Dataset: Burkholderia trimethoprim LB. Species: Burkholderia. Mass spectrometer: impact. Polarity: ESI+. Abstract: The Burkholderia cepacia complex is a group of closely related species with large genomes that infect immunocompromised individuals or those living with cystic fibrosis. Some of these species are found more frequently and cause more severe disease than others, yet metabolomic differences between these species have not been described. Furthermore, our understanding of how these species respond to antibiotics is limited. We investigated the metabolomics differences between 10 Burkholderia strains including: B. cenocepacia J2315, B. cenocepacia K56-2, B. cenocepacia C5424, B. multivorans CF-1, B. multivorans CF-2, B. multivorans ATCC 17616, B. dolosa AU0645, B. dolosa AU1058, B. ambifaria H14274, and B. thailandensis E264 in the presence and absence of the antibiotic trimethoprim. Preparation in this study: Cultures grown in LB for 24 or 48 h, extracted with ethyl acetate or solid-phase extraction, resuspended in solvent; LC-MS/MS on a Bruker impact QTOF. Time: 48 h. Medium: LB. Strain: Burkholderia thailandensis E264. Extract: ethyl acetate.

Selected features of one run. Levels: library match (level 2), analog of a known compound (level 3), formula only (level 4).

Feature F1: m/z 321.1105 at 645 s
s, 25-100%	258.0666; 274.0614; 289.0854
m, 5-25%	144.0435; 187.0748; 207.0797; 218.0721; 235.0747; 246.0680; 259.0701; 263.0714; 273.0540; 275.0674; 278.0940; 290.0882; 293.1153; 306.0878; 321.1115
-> The ion is C20H17O4+.
Peak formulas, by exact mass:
321.1115 = precursor
306.0878 = C19H14O4+•
293.1153 = C19H17O3+ (loss of CO)
289.0854 = C19H13O3+ (loss of CH4O)
274.0614 = C18H10O3+•
258.0666 = C18H10O2+•
235.0747 = C16H11O2+ (loss of C4H6O2)
218.0721 = C16H10O+•
207.0797 = C15H11O+ (loss of C5H6O3)
187.0748 = C12H11O2+ (loss of C8H6O2)

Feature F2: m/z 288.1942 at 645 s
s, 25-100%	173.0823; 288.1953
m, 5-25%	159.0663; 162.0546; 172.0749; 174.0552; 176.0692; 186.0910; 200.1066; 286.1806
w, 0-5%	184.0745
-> The ion is C18H26NO2+. Likely class: Quinolines and derivatives.
Peak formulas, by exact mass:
288.1953 = precursor
200.1066 = C13H14NO+ (loss of C5H12O)
186.0910 = C12H12NO+ (loss of C6H14O)
176.0692 = C10H10NO2+ (loss of C8H16)
173.0823 = C11H11NO+•
172.0749 = C11H10NO+ (loss of C7H16O)
162.0546 = C9H8NO2+ (loss of C9H18)
159.0663 = C10H9NO+•

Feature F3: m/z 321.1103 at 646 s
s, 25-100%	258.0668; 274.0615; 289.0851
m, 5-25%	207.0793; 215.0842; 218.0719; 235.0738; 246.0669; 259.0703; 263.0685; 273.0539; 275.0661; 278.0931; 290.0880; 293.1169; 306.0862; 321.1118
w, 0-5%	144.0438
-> The ion is C20H17O4+.
Peak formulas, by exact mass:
321.1118 = precursor
306.0862 = C19H14O4+•
293.1169 = C19H17O3+ (loss of CO)
289.0851 = C19H13O3+ (loss of CH4O)
278.0931 = C18H14O3+•
274.0615 = C18H10O3+•
263.0685 = C17H11O3+ (loss of C3H6O)
258.0668 = C18H10O2+•
246.0669 = C17H10O2+•
235.0738 = C16H11O2+ (loss of C4H6O2)
215.0842 = C17H11+ (loss of C3H6O4)
207.0793 = C15H11O+ (loss of C5H6O3)

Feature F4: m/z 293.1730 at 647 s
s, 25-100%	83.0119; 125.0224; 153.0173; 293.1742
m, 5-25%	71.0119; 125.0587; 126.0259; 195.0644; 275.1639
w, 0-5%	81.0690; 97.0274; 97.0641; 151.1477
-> The ion is C17H25O4+.
Peak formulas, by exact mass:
293.1742 = precursor
275.1639 = C17H23O3+ (loss of H2O)
195.0644 = C10H11O4+ (loss of C7H14)
153.0173 = C7H5O4+ (loss of C10H20)
151.1477 = C11H19+ (loss of C6H6O4)
125.0587 = C7H9O2+ (loss of C10H16O2)
125.0224 = C6H5O3+ (loss of C11H20O)
97.0641 = C6H9O+ (loss of C11H16O3)
97.0274 = C5H5O2+ (loss of C12H20O2)
83.0119 = C4H3O2+
81.0690 = C6H9+
71.0119 = C3H3O2+

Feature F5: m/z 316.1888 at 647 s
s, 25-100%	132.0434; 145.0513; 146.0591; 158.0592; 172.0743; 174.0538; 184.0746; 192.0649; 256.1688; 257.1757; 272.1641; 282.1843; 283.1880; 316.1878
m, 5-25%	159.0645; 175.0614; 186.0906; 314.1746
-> Level 4: C19H25NO3 | [M+H]+.
Peak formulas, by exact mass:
316.1878 = precursor
272.1641 = C17H22NO2+ (loss of C2H4O)
257.1757 = C17H23NO+•
256.1688 = C17H22NO+ (loss of C2H4O2)
192.0649 = C10H10NO3+ (loss of C9H16)
186.0906 = C12H12NO+ (loss of C7H14O2)
184.0746 = C12H10NO+ (loss of C7H16O2)
175.0614 = C10H9NO2+•
174.0538 = C10H8NO2+ (loss of C9H18O)
172.0743 = C11H10NO+ (loss of C8H16O2)
158.0592 = C10H8NO+ (loss of C9H18O2)
146.0591 = C9H8NO+ (loss of C10H18O2)
145.0513 = C9H7NO+•
132.0434 = C8H6NO+ (loss of C11H20O2)

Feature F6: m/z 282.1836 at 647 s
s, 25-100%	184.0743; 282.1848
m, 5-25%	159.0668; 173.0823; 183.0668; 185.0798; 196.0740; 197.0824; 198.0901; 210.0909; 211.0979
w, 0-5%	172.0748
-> The ion is best explained as C19H24NO+. May be an in-source fragment of F5.
Peak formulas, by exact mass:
282.1848 = precursor
211.0979 = C14H13NO+•
210.0909 = C14H12NO+ (loss of C5H12)
198.0901 = C13H12NO+ (loss of C6H12)
197.0824 = C13H11NO+•
196.0740 = C13H10NO+ (loss of C6H14)
184.0743 = C12H10NO+ (loss of C7H14)
183.0668 = C12H9NO+•
173.0823 = C11H11NO+•
172.0748 = C11H10NO+ (loss of C8H14)
159.0668 = C10H9NO+•

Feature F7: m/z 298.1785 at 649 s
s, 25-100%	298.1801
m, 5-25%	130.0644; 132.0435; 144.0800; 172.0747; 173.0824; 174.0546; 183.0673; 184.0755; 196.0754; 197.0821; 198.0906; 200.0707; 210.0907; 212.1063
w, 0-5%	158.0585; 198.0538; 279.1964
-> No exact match. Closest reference: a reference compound, CCCCCCC=CCc1c(C)c(O)c2ccccc2[n+]1[O-] ([M+H]+ 300.1958), shifted by -2.0157 (-H2). Likely C19H23NO2, observed as [M+H]+. The link is tentative.
Peak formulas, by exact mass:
298.1801 = precursor
212.1063 = C14H14NO+ (loss of C5H10O)
210.0907 = C14H12NO+ (loss of C5H12O)
198.0906 = C13H12NO+ (loss of C6H12O)
198.0538 = C12H8NO2+ (loss of C7H16)
197.0821 = C13H11NO+•
196.0754 = C13H10NO+ (loss of C6H14O)
184.0755 = C12H10NO+ (loss of C7H14O)
183.0673 = C12H9NO+•
174.0546 = C10H8NO2+ (loss of C9H16)
173.0824 = C11H11NO+•
172.0747 = C11H10NO+ (loss of C8H14O)
158.0585 = C10H8NO+ (loss of C9H16O)
144.0800 = C10H10N+ (loss of C9H14O2)
132.0435 = C8H6NO+ (loss of C11H18O)
130.0644 = C9H8N+ (loss of C10H16O2)

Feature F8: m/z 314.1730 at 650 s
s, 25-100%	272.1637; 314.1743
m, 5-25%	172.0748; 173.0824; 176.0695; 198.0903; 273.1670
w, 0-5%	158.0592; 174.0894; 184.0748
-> The ion is C19H24NO3+. Likely class: Quinolines and derivatives.
Peak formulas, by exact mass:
314.1743 = precursor
272.1637 = C17H22NO2+ (loss of C2H2O)
198.0903 = C13H12NO+ (loss of C6H12O2)
184.0748 = C12H10NO+ (loss of C7H14O2)
176.0695 = C10H10NO2+ (loss of C9H14O)
174.0894 = C11H12NO+ (loss of C8H12O2)
173.0824 = C11H11NO+•
172.0748 = C11H10NO+ (loss of C8H14O2)
158.0592 = C10H8NO+ (loss of C9H16O2)

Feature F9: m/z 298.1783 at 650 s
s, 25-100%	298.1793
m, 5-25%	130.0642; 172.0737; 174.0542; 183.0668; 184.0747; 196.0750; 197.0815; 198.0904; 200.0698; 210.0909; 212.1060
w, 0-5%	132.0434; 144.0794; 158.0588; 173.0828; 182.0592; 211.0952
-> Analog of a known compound (CCCCCCC=CCc1c(C)c(O)c2ccccc2[n+]1[O-]); mass difference -2.0157, -H2. That gives C19H23NO2 ([M+H]+). The scaffold is a hypothesis.
Peak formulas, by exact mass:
298.1793 = precursor
212.1060 = C14H14NO+ (loss of C5H10O)
210.0909 = C14H12NO+ (loss of C5H12O)
200.0698 = C12H10NO2+ (loss of C7H14)
198.0904 = C13H12NO+ (loss of C6H12O)
197.0815 = C13H11NO+•
196.0750 = C13H10NO+ (loss of C6H14O)
184.0747 = C12H10NO+ (loss of C7H14O)
183.0668 = C12H9NO+•
182.0592 = C12H8NO+ (loss of C7H16O)
174.0542 = C10H8NO2+ (loss of C9H16)
173.0828 = C11H11NO+•
158.0588 = C10H8NO+ (loss of C9H16O)
144.0794 = C10H10N+ (loss of C9H14O2)
132.0434 = C8H6NO+ (loss of C11H18O)
130.0642 = C9H8N+ (loss of C10H16O2)

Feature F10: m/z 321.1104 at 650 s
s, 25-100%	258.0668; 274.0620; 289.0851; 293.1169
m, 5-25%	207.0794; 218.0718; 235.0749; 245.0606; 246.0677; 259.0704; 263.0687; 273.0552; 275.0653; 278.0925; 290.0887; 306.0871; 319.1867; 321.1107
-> The ion is C20H17O4+.
Peak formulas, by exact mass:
321.1107 = precursor
293.1169 = C19H17O3+ (loss of CO)
289.0851 = C19H13O3+ (loss of CH4O)
278.0925 = C18H14O3+•
274.0620 = C18H10O3+•
263.0687 = C17H11O3+ (loss of C3H6O)
258.0668 = C18H10O2+•
235.0749 = C16H11O2+ (loss of C4H6O2)
207.0794 = C15H11O+ (loss of C5H6O3)

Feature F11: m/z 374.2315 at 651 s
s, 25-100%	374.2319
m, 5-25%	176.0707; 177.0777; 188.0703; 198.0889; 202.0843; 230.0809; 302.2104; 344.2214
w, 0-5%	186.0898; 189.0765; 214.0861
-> The ion is C22H32NO4+.
Peak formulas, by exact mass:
374.2319 = precursor
344.2214 = C21H30NO3+ (loss of CH2O)
302.2104 = C19H28NO2+ (loss of C3H4O2)
230.0809 = C13H12NO3+ (loss of C9H20O)
202.0843 = C12H12NO2+ (loss of C10H20O2)
189.0765 = C11H11NO2+•
188.0703 = C11H10NO2+ (loss of C11H22O2)
186.0898 = C12H12NO+ (loss of C10H20O3)
177.0777 = C10H11NO2+•

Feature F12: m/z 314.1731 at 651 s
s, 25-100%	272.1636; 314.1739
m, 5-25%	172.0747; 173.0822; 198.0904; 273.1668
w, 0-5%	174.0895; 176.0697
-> The ion is C19H24NO3+. Likely class: Quinolines and derivatives.
Peak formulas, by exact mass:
314.1739 = precursor
272.1636 = C17H22NO2+ (loss of C2H2O)
198.0904 = C13H12NO+ (loss of C6H12O2)
176.0697 = C10H10NO2+ (loss of C9H14O)
174.0895 = C11H12NO+ (loss of C8H12O2)
173.0822 = C11H11NO+•
172.0747 = C11H10NO+ (loss of C8H14O2)

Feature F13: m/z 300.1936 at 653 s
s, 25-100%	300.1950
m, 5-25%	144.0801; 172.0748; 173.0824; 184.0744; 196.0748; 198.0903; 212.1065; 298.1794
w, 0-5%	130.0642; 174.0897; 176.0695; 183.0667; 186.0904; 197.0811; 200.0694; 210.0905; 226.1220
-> Formula C19H25NO2 ([M+H]+), rings plus double bonds: 8. No structure assigned.
Peak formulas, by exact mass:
300.1950 = precursor
226.1220 = C15H16NO+ (loss of C4H10O)
212.1065 = C14H14NO+ (loss of C5H12O)
200.0694 = C12H10NO2+ (loss of C7H16)
198.0903 = C13H12NO+ (loss of C6H14O)
186.0904 = C12H12NO+ (loss of C7H14O)
184.0744 = C12H10NO+ (loss of C7H16O)
183.0667 = C12H9NO+•
176.0695 = C10H10NO2+ (loss of C9H16)
174.0897 = C11H12NO+ (loss of C8H14O)
173.0824 = C11H11NO+•
172.0748 = C11H10NO+ (loss of C8H16O)
144.0801 = C10H10N+ (loss of C9H16O2)
130.0642 = C9H8N+ (loss of C10H18O2)

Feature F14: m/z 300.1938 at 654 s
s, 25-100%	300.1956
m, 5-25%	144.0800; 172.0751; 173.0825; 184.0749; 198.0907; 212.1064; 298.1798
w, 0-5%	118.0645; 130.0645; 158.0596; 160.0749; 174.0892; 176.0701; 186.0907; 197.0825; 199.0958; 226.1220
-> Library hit: CCCCCCC=CCc1c(C)c(O)c2ccccc2[n+]1[O-]; C19H25NO2; [M+H]+.
Peak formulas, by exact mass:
300.1956 = precursor
226.1220 = C15H16NO+ (loss of C4H10O)
212.1064 = C14H14NO+ (loss of C5H12O)
198.0907 = C13H12NO+ (loss of C6H14O)
197.0825 = C13H11NO+•
186.0907 = C12H12NO+ (loss of C7H14O)
184.0749 = C12H10NO+ (loss of C7H16O)
176.0701 = C10H10NO2+ (loss of C9H16)
173.0825 = C11H11NO+•
172.0751 = C11H10NO+ (loss of C8H16O)
160.0749 = C10H10NO+ (loss of C9H16O)
158.0596 = C10H8NO+ (loss of C9H18O)
144.0800 = C10H10N+ (loss of C9H16O2)
130.0645 = C9H8N+ (loss of C10H18O2)
118.0645 = C8H8N+ (loss of C11H18O2)

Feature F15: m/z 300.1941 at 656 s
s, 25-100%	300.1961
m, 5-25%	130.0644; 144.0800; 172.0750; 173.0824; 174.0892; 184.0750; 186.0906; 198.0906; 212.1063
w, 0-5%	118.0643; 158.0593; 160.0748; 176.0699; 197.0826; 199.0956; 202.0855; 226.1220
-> Level 2: C19H25NO2 | [M+H]+ | CCCCCCC=CCc1c(C)c(O)c2ccccc2[n+]1[O-].
Peak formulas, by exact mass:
300.1961 = precursor
226.1220 = C15H16NO+ (loss of C4H10O)
212.1063 = C14H14NO+ (loss of C5H12O)
202.0855 = C12H12NO2+ (loss of C7H14)
198.0906 = C13H12NO+ (loss of C6H14O)
197.0826 = C13H11NO+•
186.0906 = C12H12NO+ (loss of C7H14O)
184.0750 = C12H10NO+ (loss of C7H16O)
176.0699 = C10H10NO2+ (loss of C9H16)
173.0824 = C11H11NO+•
172.0750 = C11H10NO+ (loss of C8H16O)
160.0748 = C10H10NO+ (loss of C9H16O)
158.0593 = C10H8NO+ (loss of C9H18O)
144.0800 = C10H10N+ (loss of C9H16O2)
130.0644 = C9H8N+ (loss of C10H18O2)
118.0643 = C8H8N+ (loss of C11H18O2)

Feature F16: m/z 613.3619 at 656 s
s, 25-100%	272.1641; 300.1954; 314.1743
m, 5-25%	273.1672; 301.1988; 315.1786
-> No annotation.

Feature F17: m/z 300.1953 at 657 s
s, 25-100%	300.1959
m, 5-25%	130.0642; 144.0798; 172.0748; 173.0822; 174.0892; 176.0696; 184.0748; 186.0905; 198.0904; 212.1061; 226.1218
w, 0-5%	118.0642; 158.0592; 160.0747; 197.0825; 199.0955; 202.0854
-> Level 2: C19H25NO2 | [M+H]+ | CCCCCCC=CCc1c(C)c(O)c2ccccc2[n+]1[O-] Stereochemistry is not determined. Possibly an in-source product of F16.
Peak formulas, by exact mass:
300.1959 = precursor
226.1218 = C15H16NO+ (loss of C4H10O)
212.1061 = C14H14NO+ (loss of C5H12O)
202.0854 = C12H12NO2+ (loss of C7H14)
198.0904 = C13H12NO+ (loss of C6H14O)
197.0825 = C13H11NO+•
186.0905 = C12H12NO+ (loss of C7H14O)
184.0748 = C12H10NO+ (loss of C7H16O)
176.0696 = C10H10NO2+ (loss of C9H16)
173.0822 = C11H11NO+•
172.0748 = C11H10NO+ (loss of C8H16O)
160.0747 = C10H10NO+ (loss of C9H16O)
158.0592 = C10H8NO+ (loss of C9H18O)
144.0798 = C10H10N+ (loss of C9H16O2)
130.0642 = C9H8N+ (loss of C10H18O2)
118.0642 = C8H8N+ (loss of C11H18O2)

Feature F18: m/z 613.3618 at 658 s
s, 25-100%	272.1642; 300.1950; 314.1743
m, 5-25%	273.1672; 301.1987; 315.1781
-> Unknown.

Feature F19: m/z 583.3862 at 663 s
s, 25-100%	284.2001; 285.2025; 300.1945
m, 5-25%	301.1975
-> No annotation.

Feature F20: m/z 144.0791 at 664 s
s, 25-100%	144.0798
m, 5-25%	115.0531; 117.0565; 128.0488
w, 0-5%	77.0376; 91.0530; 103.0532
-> The ion is C10H10N+.
Peak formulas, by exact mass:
144.0798 = precursor
128.0488 = C9H6N+ (loss of CH4)
117.0565 = C8H7N+•
115.0531 = C9H7+ (loss of CH3N)
103.0532 = C8H7+ (loss of C2H3N)
91.0530 = C7H7+ (loss of C3H3N)
77.0376 = C6H5+ (loss of C4H5N)
